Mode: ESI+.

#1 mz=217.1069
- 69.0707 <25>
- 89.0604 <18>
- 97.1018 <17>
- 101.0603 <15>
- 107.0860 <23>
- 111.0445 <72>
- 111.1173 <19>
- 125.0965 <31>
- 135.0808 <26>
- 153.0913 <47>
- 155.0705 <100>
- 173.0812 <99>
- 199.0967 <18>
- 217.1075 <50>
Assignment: Ion formula probably C10H17O5+. (p = 0.68). Eluted at 10.1 min.
Assigned peaks: m/z 217.1075 precursor; m/z 199.0967 C10H15O4+; m/z 173.0812 C8H13O4+; m/z 155.0705 C8H11O3+; m/z 153.0913 C9H13O2+; m/z 135.0808 C9H11O+; m/z 125.0965 C8H13O+; m/z 111.1173 C8H15+; m/z 111.0445 C6H7O2+; m/z 107.0860 C8H11+; m/z 101.0603 C5H9O2+; m/z 97.1018 C7H13+; m/z 89.0604 C4H9O2+; m/z 69.0707 C5H9+

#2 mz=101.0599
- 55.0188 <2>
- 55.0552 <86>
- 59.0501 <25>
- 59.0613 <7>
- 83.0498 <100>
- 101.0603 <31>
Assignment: Composition C5H9O2+; not identified further. Likely class: Lactones. (p = 1.00). Eluted at 10.1 min.
Assigned peaks: m/z 101.0603 precursor; m/z 83.0498 C5H7O+; m/z 59.0501 C3H7O+; m/z 55.0552 C4H7+

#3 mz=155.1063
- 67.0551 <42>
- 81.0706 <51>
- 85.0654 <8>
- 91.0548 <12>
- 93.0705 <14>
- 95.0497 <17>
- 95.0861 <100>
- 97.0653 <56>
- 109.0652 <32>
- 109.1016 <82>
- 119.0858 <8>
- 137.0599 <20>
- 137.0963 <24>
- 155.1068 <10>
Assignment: C9H15O2+; most likely C9H14O2 as [M+H]+. No structure assigned. (p = 0.82). Eluted at 10.2 min.
Candidates for C9H14O2 [M+H]+, with the chance of each: 5-pent-1-enyloxolan-2-one, CCCC=CC1CCC(=O)O1 (0.21); something else (0.79)
Assigned peaks: m/z 155.1068 precursor; m/z 137.0963 C9H13O+; m/z 119.0858 C9H11+; m/z 109.1016 C8H13+; m/z 109.0652 C7H9O+; m/z 97.0653 C6H9O+; m/z 95.0861 C7H11+; m/z 95.0497 C6H7O+; m/z 93.0705 C7H9+; m/z 91.0548 C7H7+; m/z 85.0654 C5H9O+; m/z 81.0706 C6H9+; m/z 67.0551 C5H7+

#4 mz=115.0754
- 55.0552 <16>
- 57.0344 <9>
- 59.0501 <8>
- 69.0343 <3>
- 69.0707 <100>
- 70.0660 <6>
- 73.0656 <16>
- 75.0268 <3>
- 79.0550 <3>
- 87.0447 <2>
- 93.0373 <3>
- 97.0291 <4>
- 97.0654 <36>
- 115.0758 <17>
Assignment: Composition C6H11O2+; not identified further. (p = 1.00). Eluted at 10.2 min.
Assigned peaks: m/z 115.0758 precursor; m/z 97.0654 C6H9O+; m/z 73.0656 C4H9O+; m/z 69.0707 C5H9+; m/z 59.0501 C3H7O+; m/z 57.0344 C3H5O+; m/z 55.0552 C4H7+

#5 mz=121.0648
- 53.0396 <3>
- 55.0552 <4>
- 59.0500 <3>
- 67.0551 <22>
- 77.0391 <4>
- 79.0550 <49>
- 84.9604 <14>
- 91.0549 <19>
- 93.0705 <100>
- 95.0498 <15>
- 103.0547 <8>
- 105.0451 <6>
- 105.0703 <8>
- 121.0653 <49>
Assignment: Composition C8H9O+; not identified further. May be an in-source fragment. (p = 1.00). Eluted at 10.2 min.
Assigned peaks: m/z 121.0653 precursor; m/z 103.0547 C8H7+; m/z 95.0498 C6H7O+; m/z 93.0705 C7H9+; m/z 91.0549 C7H7+; m/z 79.0550 C6H7+; m/z 67.0551 C5H7+; m/z 55.0552 C4H7+

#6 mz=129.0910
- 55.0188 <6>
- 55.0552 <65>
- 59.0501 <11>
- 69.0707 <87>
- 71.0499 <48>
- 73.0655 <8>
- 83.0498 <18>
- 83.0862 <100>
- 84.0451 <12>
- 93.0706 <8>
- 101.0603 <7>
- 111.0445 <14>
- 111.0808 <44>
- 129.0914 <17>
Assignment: C7H13O2+; most likely C7H12O2 as [M+H]+. No structure assigned. (p = 0.91). Eluted at 10.2 min.
Assigned peaks: m/z 129.0914 precursor; m/z 111.0808 C7H11O+; m/z 101.0603 C5H9O2+; m/z 93.0706 C7H9+; m/z 83.0862 C6H11+; m/z 83.0498 C5H7O+; m/z 73.0655 C4H9O+; m/z 71.0499 C4H7O+; m/z 69.0707 C5H9+; m/z 59.0501 C3H7O+; m/z 55.0552 C4H7+; m/z 55.0188 C3H3O+

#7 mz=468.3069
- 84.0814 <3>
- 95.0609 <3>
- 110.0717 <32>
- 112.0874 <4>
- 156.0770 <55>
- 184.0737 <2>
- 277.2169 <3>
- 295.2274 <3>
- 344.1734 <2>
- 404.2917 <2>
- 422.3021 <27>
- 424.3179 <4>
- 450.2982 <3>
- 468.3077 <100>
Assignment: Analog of *NC(Cc1cnc[nH]1)C(=O)O with * = one 13:1 alkyl chain; mass difference +132.0423, +C5H8O4. Formula C24H41N3O6, [M+H]+. The formula is firmer than the structure. Eluted at 10.3 min.
Assigned peaks: m/z 468.3077 precursor; m/z 424.3179 C23H42N3O4+; m/z 422.3021 C23H40N3O4+; m/z 156.0770 C6H10N3O2+; m/z 112.0874 C5H10N3+; m/z 110.0717 C5H8N3+; m/z 95.0609 C5H7N2+; m/z 84.0814 C5H10N+

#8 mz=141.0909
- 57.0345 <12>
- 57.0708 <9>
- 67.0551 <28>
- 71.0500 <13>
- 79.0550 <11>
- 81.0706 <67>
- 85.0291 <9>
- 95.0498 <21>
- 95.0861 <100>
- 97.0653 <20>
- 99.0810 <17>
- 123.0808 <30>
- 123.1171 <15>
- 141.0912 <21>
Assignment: Composition C8H13O2+; not identified further. (p = 1.00). Eluted at 10.3 min.
Assigned peaks: m/z 141.0912 precursor; m/z 123.0808 C8H11O+; m/z 99.0810 C6H11O+; m/z 97.0653 C6H9O+; m/z 95.0861 C7H11+; m/z 95.0498 C6H7O+; m/z 85.0291 C4H5O2+; m/z 81.0706 C6H9+; m/z 79.0550 C6H7+; m/z 71.0500 C4H7O+; m/z 67.0551 C5H7+; m/z 57.0708 C4H9+; m/z 57.0345 C3H5O+

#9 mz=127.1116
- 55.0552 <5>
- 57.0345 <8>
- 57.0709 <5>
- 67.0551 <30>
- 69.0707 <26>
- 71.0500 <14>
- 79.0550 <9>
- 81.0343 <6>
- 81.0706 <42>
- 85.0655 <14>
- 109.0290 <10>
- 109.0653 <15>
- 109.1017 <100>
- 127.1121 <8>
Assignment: C8H15O+; most likely C8H14O as [M+H]+. No structure assigned. (p = 0.87). Eluted at 10.3 min.
Assigned peaks: m/z 127.1121 precursor; m/z 109.1017 C8H13+; m/z 85.0655 C5H9O+; m/z 81.0706 C6H9+; m/z 79.0550 C6H7+; m/z 71.0500 C4H7O+; m/z 69.0707 C5H9+; m/z 67.0551 C5H7+; m/z 57.0709 C4H9+; m/z 57.0345 C3H5O+; m/z 55.0552 C4H7+

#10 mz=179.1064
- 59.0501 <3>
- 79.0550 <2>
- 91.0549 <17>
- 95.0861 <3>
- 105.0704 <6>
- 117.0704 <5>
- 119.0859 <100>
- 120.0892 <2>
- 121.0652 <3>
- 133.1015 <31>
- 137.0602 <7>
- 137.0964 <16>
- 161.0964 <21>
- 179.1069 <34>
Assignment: Composition C11H15O2+; not identified further. (p = 1.00). Eluted at 10.3 min.
Assigned peaks: m/z 179.1069 precursor; m/z 161.0964 C11H13O+; m/z 137.0964 C9H13O+; m/z 137.0602 C8H9O2+; m/z 133.1015 C10H13+; m/z 119.0859 C9H11+; m/z 117.0704 C9H9+; m/z 105.0704 C8H9+; m/z 91.0549 C7H7+

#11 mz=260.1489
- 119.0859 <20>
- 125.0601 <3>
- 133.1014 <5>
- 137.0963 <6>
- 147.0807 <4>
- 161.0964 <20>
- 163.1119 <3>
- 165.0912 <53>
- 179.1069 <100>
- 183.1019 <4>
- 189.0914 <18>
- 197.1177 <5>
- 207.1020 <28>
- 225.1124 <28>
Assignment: Composition C12H22NO5+; not identified further. (p = 1.00). Eluted at 10.3 min.
Assigned peaks: m/z 225.1124 C12H17O4+; m/z 207.1020 C12H15O3+; m/z 197.1177 C11H17O3+; m/z 189.0914 C12H13O2+; m/z 183.1019 C10H15O3+; m/z 179.1069 C11H15O2+; m/z 165.0912 C10H13O2+; m/z 161.0964 C11H13O+; m/z 137.0963 C9H13O+; m/z 133.1014 C10H13+; m/z 119.0859 C9H11+

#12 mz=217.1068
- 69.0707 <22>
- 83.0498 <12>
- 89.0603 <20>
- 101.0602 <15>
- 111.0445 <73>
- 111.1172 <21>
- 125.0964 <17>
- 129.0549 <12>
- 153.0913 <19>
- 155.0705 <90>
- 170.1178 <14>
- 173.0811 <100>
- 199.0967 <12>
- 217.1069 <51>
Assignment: Composition C10H17O5+; not identified further. (p = 0.99). Eluted at 10.4 min.
Candidates, with the chance of each: Lactone G (AA-DEG), O=C1CCCCC(=O)OCCOCCO1 as [M+H]+ (0.30); bis(2-hydroxyethyl) hexanedioate, O=C(CCCCC(=O)OCCO)OCCO as [M+H-H2O]+ (0.10); 6-[2-(2-hydroxyethoxy)ethoxy]-6-oxohexanoic acid, O=C(O)CCCCC(=O)OCCOCCO as [M+H-H2O]+ (0.09); something else (0.51)
Assigned peaks: m/z 217.1069 precursor; m/z 199.0967 C10H15O4+; m/z 173.0811 C8H13O4+; m/z 155.0705 C8H11O3+; m/z 153.0913 C9H13O2+; m/z 129.0549 C6H9O3+; m/z 125.0964 C8H13O+; m/z 111.1172 C8H15+; m/z 111.0445 C6H7O2+; m/z 101.0602 C5H9O2+; m/z 89.0603 C4H9O2+; m/z 83.0498 C5H7O+; m/z 69.0707 C5H9+

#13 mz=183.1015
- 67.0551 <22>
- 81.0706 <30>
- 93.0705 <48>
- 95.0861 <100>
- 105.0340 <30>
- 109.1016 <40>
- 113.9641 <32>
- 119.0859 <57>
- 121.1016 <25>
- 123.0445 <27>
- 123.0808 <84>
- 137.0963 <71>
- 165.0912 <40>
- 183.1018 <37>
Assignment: Composition C10H15O3+; not identified further. (p = 1.00). Eluted at 10.4 min.
Assigned peaks: m/z 183.1018 precursor; m/z 165.0912 C10H13O2+; m/z 137.0963 C9H13O+; m/z 123.0808 C8H11O+; m/z 123.0445 C7H7O2+; m/z 121.1016 C9H13+; m/z 119.0859 C9H11+; m/z 109.1016 C8H13+; m/z 105.0340 C7H5O+; m/z 95.0861 C7H11+; m/z 93.0705 C7H9+; m/z 81.0706 C6H9+; m/z 67.0551 C5H7+

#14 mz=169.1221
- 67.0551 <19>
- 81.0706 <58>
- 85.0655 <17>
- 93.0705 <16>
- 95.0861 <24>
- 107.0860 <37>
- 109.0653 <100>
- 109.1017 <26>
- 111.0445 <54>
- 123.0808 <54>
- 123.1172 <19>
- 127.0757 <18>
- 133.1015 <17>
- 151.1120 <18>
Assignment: Composition C10H17O2+; not identified further. (p = 1.00). Eluted at 10.4 min.
Assigned peaks: m/z 151.1120 C10H15O+; m/z 133.1015 C10H13+; m/z 127.0757 C7H11O2+; m/z 123.1172 C9H15+; m/z 123.0808 C8H11O+; m/z 111.0445 C6H7O2+; m/z 109.1017 C8H13+; m/z 109.0653 C7H9O+; m/z 107.0860 C8H11+; m/z 95.0861 C7H11+; m/z 93.0705 C7H9+; m/z 85.0655 C5H9O+; m/z 81.0706 C6H9+; m/z 67.0551 C5H7+

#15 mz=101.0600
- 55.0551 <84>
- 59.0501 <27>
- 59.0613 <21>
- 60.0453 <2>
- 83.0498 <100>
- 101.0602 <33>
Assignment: Composition C5H9O2+; not identified further. Likely class: Lactones. (p = 1.00) Co-elutes with scan 12, which gives this ion as a fragment: possibly formed in the source. Eluted at 10.4 min.
Assigned peaks: m/z 101.0602 precursor; m/z 83.0498 C5H7O+; m/z 59.0501 C3H7O+; m/z 55.0551 C4H7+

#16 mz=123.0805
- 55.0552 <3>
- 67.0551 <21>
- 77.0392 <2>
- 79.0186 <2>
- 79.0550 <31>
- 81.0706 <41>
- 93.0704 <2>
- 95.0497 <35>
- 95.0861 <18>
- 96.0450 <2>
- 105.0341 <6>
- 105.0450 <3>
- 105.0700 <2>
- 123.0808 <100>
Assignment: Composition C8H11O+; not identified further. (p = 1.00) Co-elutes with scan 13, which gives this ion as a fragment: possibly formed in the source. Eluted at 10.4 min.
Assigned peaks: m/z 123.0808 precursor; m/z 105.0700 C8H9+; m/z 95.0861 C7H11+; m/z 95.0497 C6H7O+; m/z 93.0704 C7H9+; m/z 81.0706 C6H9+; m/z 79.0550 C6H7+; m/z 79.0186 C5H3O+; m/z 77.0392 C6H5+; m/z 67.0551 C5H7+; m/z 55.0552 C4H7+

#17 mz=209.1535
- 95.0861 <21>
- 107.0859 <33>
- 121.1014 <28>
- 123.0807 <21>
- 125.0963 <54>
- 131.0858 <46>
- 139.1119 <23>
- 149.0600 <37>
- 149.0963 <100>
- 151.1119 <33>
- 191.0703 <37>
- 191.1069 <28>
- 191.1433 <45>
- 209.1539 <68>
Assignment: Composition C13H21O2+; not identified further. (p = 1.00). Eluted at 10.5 min.
Assigned peaks: m/z 209.1539 precursor; m/z 191.1433 C13H19O+; m/z 151.1119 C10H15O+; m/z 149.0963 C10H13O+; m/z 139.1119 C9H15O+; m/z 131.0858 C10H11+; m/z 125.0963 C8H13O+; m/z 123.0807 C8H11O+; m/z 121.1014 C9H13+; m/z 107.0859 C8H11+; m/z 95.0861 C7H11+

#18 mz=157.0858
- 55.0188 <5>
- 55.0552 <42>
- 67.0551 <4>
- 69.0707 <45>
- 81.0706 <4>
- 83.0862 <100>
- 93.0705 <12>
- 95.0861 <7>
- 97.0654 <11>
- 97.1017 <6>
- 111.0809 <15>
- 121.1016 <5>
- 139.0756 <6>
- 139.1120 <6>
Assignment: Composition C8H13O3+; not identified further. May be an in-source fragment. (p = 1.00). Eluted at 10.5 min.
Assigned peaks: m/z 139.0756 C8H11O2+; m/z 111.0809 C7H11O+; m/z 97.0654 C6H9O+; m/z 95.0861 C7H11+; m/z 93.0705 C7H9+; m/z 83.0862 C6H11+; m/z 81.0706 C6H9+; m/z 69.0707 C5H9+; m/z 55.0552 C4H7+; m/z 55.0188 C3H3O+

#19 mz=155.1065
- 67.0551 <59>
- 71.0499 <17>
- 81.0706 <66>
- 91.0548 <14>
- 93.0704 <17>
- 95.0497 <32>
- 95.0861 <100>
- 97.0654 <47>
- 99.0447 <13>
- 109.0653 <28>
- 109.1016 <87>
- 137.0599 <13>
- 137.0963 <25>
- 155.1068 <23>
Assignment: C9H15O2+; most likely C9H14O2 as [M+H]+. No structure assigned. (p = 0.82). Eluted at 10.5 min.
Candidates for C9H14O2 [M+H]+, with the chance of each: 5-pent-1-enyloxolan-2-one, CCCC=CC1CCC(=O)O1 (0.21); something else (0.79)
Assigned peaks: m/z 155.1068 precursor; m/z 137.0963 C9H13O+; m/z 109.1016 C8H13+; m/z 109.0653 C7H9O+; m/z 99.0447 C5H7O2+; m/z 97.0654 C6H9O+; m/z 95.0861 C7H11+; m/z 95.0497 C6H7O+; m/z 93.0704 C7H9+; m/z 91.0548 C7H7+; m/z 81.0706 C6H9+; m/z 71.0499 C4H7O+; m/z 67.0551 C5H7+

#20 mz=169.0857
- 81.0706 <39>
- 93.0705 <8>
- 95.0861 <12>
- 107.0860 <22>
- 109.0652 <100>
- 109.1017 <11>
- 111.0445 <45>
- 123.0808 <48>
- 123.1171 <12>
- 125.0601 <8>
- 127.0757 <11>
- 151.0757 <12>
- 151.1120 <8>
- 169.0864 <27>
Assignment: Composition C9H13O3+; not identified further. (p = 1.00). Eluted at 10.5 min.
Assigned peaks: m/z 169.0864 precursor; m/z 151.0757 C9H11O2+; m/z 127.0757 C7H11O2+; m/z 125.0601 C7H9O2+; m/z 123.0808 C8H11O+; m/z 111.0445 C6H7O2+; m/z 109.0652 C7H9O+; m/z 107.0860 C8H11+; m/z 95.0861 C7H11+; m/z 93.0705 C7H9+; m/z 81.0706 C6H9+

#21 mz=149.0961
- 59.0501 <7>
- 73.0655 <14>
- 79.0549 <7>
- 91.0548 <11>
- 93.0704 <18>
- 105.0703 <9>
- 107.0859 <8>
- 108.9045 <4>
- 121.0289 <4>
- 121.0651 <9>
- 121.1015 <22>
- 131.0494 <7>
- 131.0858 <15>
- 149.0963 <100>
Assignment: Composition C10H13O+; not identified further. (p = 1.00). Eluted at 10.5 min.
Assigned peaks: m/z 149.0963 precursor; m/z 131.0858 C10H11+; m/z 121.1015 C9H13+; m/z 121.0651 C8H9O+; m/z 107.0859 C8H11+; m/z 105.0703 C8H9+; m/z 93.0704 C7H9+; m/z 91.0548 C7H7+; m/z 79.0549 C6H7+; m/z 73.0655 C4H9O+; m/z 59.0501 C3H7O+

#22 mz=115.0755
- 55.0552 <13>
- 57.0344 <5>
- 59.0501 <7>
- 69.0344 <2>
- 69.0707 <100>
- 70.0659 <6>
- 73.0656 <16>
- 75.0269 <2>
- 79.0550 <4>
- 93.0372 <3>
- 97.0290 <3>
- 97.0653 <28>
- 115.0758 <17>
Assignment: Composition C6H11O2+; not identified further. (p = 1.00). Eluted at 10.5 min.
Assigned peaks: m/z 115.0758 precursor; m/z 97.0653 C6H9O+; m/z 73.0656 C4H9O+; m/z 69.0707 C5H9+; m/z 59.0501 C3H7O+; m/z 57.0344 C3H5O+; m/z 55.0552 C4H7+

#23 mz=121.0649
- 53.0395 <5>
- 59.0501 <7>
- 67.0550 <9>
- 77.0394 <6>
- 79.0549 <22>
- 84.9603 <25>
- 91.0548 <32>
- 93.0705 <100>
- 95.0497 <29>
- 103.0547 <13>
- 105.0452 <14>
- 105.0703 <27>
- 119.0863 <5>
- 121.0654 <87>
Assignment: Composition C8H9O+; not identified further. (p = 1.00). Eluted at 10.5 min.
Assigned peaks: m/z 121.0654 precursor; m/z 103.0547 C8H7+; m/z 95.0497 C6H7O+; m/z 93.0705 C7H9+; m/z 91.0548 C7H7+; m/z 79.0549 C6H7+; m/z 77.0394 C6H5+; m/z 67.0550 C5H7+; m/z 53.0395 C4H5+

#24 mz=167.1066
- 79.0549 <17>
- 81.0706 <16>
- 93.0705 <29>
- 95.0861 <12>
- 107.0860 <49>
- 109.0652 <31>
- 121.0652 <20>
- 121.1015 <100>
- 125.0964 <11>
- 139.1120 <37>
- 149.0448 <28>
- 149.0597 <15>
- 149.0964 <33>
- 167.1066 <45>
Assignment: Composition C10H15O2+; not identified further. (p = 1.00). Eluted at 10.5 min.
Assigned peaks: m/z 167.1066 precursor; m/z 149.0964 C10H13O+; m/z 139.1120 C9H15O+; m/z 125.0964 C8H13O+; m/z 121.1015 C9H13+; m/z 121.0652 C8H9O+; m/z 109.0652 C7H9O+; m/z 107.0860 C8H11+; m/z 95.0861 C7H11+; m/z 93.0705 C7H9+; m/z 81.0706 C6H9+; m/z 79.0549 C6H7+

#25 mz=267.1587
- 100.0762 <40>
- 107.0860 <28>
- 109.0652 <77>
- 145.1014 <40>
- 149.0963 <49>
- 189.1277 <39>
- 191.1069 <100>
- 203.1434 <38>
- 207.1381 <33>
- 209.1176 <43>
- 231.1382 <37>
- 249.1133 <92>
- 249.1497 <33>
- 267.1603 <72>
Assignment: Composition C15H23O4+; not identified further. (p = 1.00). Eluted at 10.5 min.
Candidates, with the chance of each: CC1=COC2OC3(C)CCC4C(C)CCC1C24OO3 as [M+H]+ (0.09); Dihydroartemisinin, CC1CCC2C(C)C(O)OC3OC4(C)CCC1C32OO4 as [M+H-H2O]+ (0.04); Deoxyartemisinin, CC1CCC2C(C)C(=O)OC3OC4(C)CCC1C32O4 as [M+H]+ (0.04); something else (0.83)
Assigned peaks: m/z 267.1603 precursor; m/z 249.1497 C15H21O3+; m/z 231.1382 C15H19O2+; m/z 209.1176 C12H17O3+; m/z 207.1381 C13H19O2+; m/z 203.1434 C14H19O+; m/z 191.1069 C12H15O2+; m/z 189.1277 C13H17O+; m/z 149.0963 C10H13O+; m/z 145.1014 C11H13+; m/z 109.0652 C7H9O+; m/z 107.0860 C8H11+

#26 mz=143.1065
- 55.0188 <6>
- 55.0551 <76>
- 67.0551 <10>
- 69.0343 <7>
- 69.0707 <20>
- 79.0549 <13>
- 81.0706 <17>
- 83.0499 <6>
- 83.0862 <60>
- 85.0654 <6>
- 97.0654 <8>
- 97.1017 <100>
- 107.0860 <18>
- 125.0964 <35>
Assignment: C8H15O2+; most likely C8H14O2 as [M+H]+. No structure assigned. (p = 0.82). Eluted at 10.5 min.
Assigned peaks: m/z 125.0964 C8H13O+; m/z 107.0860 C8H11+; m/z 97.1017 C7H13+; m/z 97.0654 C6H9O+; m/z 85.0654 C5H9O+; m/z 83.0862 C6H11+; m/z 83.0499 C5H7O+; m/z 81.0706 C6H9+; m/z 79.0549 C6H7+; m/z 69.0707 C5H9+; m/z 69.0343 C4H5O+; m/z 67.0551 C5H7+; m/z 55.0551 C4H7+; m/z 55.0188 C3H3O+

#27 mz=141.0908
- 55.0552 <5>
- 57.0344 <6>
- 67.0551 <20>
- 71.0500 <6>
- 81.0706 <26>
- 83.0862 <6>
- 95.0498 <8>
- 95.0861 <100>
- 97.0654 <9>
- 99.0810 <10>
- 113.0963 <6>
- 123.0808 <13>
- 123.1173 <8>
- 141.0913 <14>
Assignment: C8H13O2+; most likely C8H12O2 as [M+H]+. No structure assigned. (p = 0.82). Eluted at 10.5 min.
Assigned peaks: m/z 141.0913 precursor; m/z 123.0808 C8H11O+; m/z 113.0963 C7H13O+; m/z 99.0810 C6H11O+; m/z 97.0654 C6H9O+; m/z 95.0861 C7H11+; m/z 95.0498 C6H7O+; m/z 83.0862 C6H11+; m/z 81.0706 C6H9+; m/z 71.0500 C4H7O+; m/z 67.0551 C5H7+; m/z 57.0344 C3H5O+; m/z 55.0552 C4H7+

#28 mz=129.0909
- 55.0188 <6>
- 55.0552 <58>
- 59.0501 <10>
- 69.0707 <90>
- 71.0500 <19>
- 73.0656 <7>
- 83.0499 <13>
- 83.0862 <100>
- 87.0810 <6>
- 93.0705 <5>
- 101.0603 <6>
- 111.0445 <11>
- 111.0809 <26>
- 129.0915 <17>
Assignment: C7H13O2+; most likely C7H12O2 as [M+H]+. No structure assigned. (p = 0.90). Eluted at 10.5 min.
Assigned peaks: m/z 129.0915 precursor; m/z 111.0809 C7H11O+; m/z 101.0603 C5H9O2+; m/z 93.0705 C7H9+; m/z 87.0810 C5H11O+; m/z 83.0862 C6H11+; m/z 83.0499 C5H7O+; m/z 73.0656 C4H9O+; m/z 71.0500 C4H7O+; m/z 69.0707 C5H9+; m/z 59.0501 C3H7O+; m/z 55.0552 C4H7+; m/z 55.0188 C3H3O+

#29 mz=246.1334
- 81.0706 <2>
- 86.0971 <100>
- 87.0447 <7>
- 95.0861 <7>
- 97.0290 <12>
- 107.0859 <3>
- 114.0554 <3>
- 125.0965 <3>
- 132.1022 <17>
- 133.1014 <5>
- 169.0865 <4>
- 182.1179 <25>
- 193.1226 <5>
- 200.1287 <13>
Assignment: Level 3: related to the [M+H]+ ion of 3-hydroxypentanoyl leucine, CCC(O)CC(=O)NC(CC(C)C)C(=O)O, with +O -H2 (+13.9793 Da). Formula C11H19NO5, [M+H]+. Treat the relationship as a lead only. Eluted at 10.5 min.
Assigned peaks: m/z 200.1287 C10H18NO3+; m/z 182.1179 C10H16NO2+; m/z 132.1022 C6H14NO2+; m/z 114.0554 C5H8NO2+; m/z 97.0290 C5H5O2+; m/z 86.0971 C5H12N+

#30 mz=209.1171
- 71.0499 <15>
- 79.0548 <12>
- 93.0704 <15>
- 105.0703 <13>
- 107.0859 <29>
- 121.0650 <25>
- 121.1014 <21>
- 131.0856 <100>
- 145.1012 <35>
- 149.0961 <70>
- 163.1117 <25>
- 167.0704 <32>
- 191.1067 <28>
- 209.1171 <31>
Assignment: Composition C12H17O3+; not identified further. (p = 1.00). Eluted at 10.5 min.
Assigned peaks: m/z 209.1171 precursor; m/z 191.1067 C12H15O2+; m/z 167.0704 C9H11O3+; m/z 163.1117 C11H15O+; m/z 149.0961 C10H13O+; m/z 145.1012 C11H13+; m/z 131.0856 C10H11+; m/z 121.1014 C9H13+; m/z 121.0650 C8H9O+; m/z 107.0859 C8H11+; m/z 105.0703 C8H9+; m/z 93.0704 C7H9+; m/z 79.0548 C6H7+; m/z 71.0499 C4H7O+

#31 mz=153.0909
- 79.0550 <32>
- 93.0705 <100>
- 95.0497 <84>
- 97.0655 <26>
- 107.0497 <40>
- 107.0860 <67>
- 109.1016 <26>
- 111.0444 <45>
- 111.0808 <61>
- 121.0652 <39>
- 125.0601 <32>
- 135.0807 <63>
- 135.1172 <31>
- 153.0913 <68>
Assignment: Composition C9H13O2+; not identified further. (p = 1.00). Eluted at 10.6 min.
Assigned peaks: m/z 153.0913 precursor; m/z 135.0807 C9H11O+; m/z 125.0601 C7H9O2+; m/z 121.0652 C8H9O+; m/z 111.0808 C7H11O+; m/z 111.0444 C6H7O2+; m/z 109.1016 C8H13+; m/z 107.0860 C8H11+; m/z 107.0497 C7H7O+; m/z 97.0655 C6H9O+; m/z 95.0497 C6H7O+; m/z 93.0705 C7H9+; m/z 79.0550 C6H7+

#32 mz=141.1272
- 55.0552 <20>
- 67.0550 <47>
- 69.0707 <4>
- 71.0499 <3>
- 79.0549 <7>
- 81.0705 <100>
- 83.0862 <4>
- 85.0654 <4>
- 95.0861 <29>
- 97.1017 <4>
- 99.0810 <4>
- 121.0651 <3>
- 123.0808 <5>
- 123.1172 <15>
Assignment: Composition C9H17O+; not identified further. May be an in-source fragment. (p = 1.00). Eluted at 10.6 min.
Assigned peaks: m/z 123.1172 C9H15+; m/z 99.0810 C6H11O+; m/z 97.1017 C7H13+; m/z 95.0861 C7H11+; m/z 83.0862 C6H11+; m/z 81.0705 C6H9+; m/z 79.0549 C6H7+; m/z 67.0550 C5H7+; m/z 55.0552 C4H7+

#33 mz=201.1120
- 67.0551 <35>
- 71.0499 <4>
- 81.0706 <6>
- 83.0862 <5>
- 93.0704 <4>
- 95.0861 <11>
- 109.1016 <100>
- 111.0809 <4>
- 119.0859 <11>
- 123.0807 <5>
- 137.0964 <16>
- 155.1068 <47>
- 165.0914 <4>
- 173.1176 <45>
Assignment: Composition C10H17O4+; not identified further. (p = 0.92). Eluted at 10.6 min.
Assigned peaks: m/z 173.1176 C9H17O3+; m/z 165.0914 C10H13O2+; m/z 155.1068 C9H15O2+; m/z 137.0964 C9H13O+; m/z 123.0807 C8H11O+; m/z 119.0859 C9H11+; m/z 111.0809 C7H11O+; m/z 109.1016 C8H13+; m/z 95.0861 C7H11+; m/z 93.0704 C7H9+; m/z 83.0862 C6H11+; m/z 81.0706 C6H9+; m/z 71.0499 C4H7O+; m/z 67.0551 C5H7+

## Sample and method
Organism or sample type: Mus musculus
Mass spectrometer: Q-Exactive
Study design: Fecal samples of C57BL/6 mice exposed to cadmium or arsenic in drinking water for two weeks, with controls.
Time: 2 weeks exposure
Method: nanoLC Q-Exactive positive DDA
Strain: C57BL/6
Medium: drinking water
Material: feces
Study: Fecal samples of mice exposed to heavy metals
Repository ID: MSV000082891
